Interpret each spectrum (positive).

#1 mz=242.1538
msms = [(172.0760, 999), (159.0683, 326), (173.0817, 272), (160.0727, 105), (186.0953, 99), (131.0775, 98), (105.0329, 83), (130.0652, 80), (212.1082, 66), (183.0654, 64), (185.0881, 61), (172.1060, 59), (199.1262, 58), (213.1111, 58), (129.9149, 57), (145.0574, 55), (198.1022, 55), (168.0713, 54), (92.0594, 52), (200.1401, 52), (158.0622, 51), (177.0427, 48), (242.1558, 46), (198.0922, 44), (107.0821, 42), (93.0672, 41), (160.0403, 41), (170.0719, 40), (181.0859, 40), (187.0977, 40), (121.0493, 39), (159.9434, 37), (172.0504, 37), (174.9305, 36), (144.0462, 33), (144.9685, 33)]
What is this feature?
Composition C16H20NO+; not identified further. Likely class: Quinolines and derivatives. (p = 1.00). Eluted at 5.0 min.
Peak formulas, by exact mass: 242.1558 C16H20NO+ precursor; 212.1082 C14H14NO+; 198.0922 C13H12NO+; 172.0760 C11H10NO+; 130.0652 C9H8N+; 105.0329 C7H5O+

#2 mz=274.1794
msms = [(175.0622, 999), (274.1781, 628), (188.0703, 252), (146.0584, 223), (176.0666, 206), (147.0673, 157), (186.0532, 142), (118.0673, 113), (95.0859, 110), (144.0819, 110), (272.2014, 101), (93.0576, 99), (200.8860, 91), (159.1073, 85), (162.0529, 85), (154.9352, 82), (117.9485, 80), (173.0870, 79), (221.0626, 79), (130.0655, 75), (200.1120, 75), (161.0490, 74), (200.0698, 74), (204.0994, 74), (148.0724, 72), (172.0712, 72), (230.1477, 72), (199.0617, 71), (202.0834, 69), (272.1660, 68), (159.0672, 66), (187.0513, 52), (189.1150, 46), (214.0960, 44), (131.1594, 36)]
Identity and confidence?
Likely formula C17H23NO2 ([M+H]+, ion C17H24NO2+). (p = 0.91). Eluted at 9.8 min.
Ranked candidates for C17H23NO2 [M+H]+: 3-hydroxy-2-octyl-1H-quinolin-4-one, CCCCCCCCc1nc2ccccc2c(O)c1O (in silico), p=11%; 1-hydroxy-2-octylquinolin-4-one, CCCCCCCCc1cc(=O)c2ccccc2n1O, p=9%; something else, p=80%
Peak formulas, by exact mass: 274.1781 C17H24NO2+ precursor; 188.0703 C11H10NO2+; 144.0819 C10H10N+; 130.0655 C9H8N+; 95.0859 C7H11+

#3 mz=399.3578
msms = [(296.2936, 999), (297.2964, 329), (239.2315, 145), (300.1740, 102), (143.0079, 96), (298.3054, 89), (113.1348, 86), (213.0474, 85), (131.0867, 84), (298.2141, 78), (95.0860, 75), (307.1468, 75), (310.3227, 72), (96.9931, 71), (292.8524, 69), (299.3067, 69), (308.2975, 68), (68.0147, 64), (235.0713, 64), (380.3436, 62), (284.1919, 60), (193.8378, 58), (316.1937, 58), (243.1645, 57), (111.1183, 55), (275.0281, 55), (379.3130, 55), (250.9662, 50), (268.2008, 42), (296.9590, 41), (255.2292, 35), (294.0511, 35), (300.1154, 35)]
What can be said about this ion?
Likely formula C23H46N2O3 ([M+H]+, ion C23H47N2O3+). Likely class: Carboxylic acids and derivatives. (p = 0.93). Eluted at 6.8 min.
Ranked candidates for C23H46N2O3 [M+H]+: pendecamaine, CCCCCCCCCCCCCCCC(=O)NCCC[N+](C)(C)CC(=O)[O-], p=47%; something else, p=53%
Peak formulas, by exact mass: 308.2975 C20H38NO+; 299.3067 C18H39N2O+; 296.2936 C19H38NO+; 131.0867 C10H11+; 96.9931 C4HO3+; 95.0860 C7H11+

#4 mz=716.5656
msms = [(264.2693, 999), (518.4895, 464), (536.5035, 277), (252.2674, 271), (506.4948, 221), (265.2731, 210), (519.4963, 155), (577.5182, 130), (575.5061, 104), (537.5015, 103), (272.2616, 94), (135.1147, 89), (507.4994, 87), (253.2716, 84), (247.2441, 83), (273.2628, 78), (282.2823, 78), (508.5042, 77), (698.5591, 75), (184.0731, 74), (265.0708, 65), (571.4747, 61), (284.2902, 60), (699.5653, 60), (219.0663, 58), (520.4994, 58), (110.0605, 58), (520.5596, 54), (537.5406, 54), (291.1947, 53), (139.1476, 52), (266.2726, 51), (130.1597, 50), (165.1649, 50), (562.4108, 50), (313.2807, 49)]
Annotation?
C40H77NO9, [M+H]+: HexCer 34:1;O3 or an isomer (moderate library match). Compound class: hexosylceramide. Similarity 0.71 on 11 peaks. Eluted at 10.6 min.
Peak formulas, by exact mass: 698.5591 C40H76NO8+; 536.5035 C34H66NO3+; 518.4895 C34H64NO2+; 506.4948 C33H64NO2+; 264.2693 C18H34N+; 252.2674 C17H34N+; 247.2441 C18H31+

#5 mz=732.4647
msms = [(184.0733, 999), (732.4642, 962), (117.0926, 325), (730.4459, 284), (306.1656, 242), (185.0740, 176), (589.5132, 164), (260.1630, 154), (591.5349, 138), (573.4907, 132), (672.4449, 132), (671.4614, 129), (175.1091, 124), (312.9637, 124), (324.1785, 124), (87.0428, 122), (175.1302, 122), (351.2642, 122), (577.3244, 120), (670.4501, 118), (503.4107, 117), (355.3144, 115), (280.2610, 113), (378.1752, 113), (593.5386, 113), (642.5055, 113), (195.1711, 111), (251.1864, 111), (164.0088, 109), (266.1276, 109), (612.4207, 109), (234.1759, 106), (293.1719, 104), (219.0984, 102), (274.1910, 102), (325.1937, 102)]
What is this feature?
Precursor ion composition C41H67NO8P+; no structure assigned. Eluted at 9.6 min.
Peak formulas, by exact mass: 732.4642 C41H67NO8P+ precursor; 612.4207 C37H59NO4P+; 577.3244 C32H50O7P+; 503.4107 C32H55O4+; 351.2642 C18H40O4P+; 260.1630 C16H22NO2+; 251.1864 C12H27O5+; 184.0733 C5H15NO4P+; 87.0428 C4H7O2+

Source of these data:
Organism listed for the study: Homo sapiens
Mass spectrometer: maXis
Preparation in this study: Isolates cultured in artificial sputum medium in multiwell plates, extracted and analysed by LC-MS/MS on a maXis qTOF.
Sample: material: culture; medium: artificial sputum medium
Study: CF Strains ASM Media
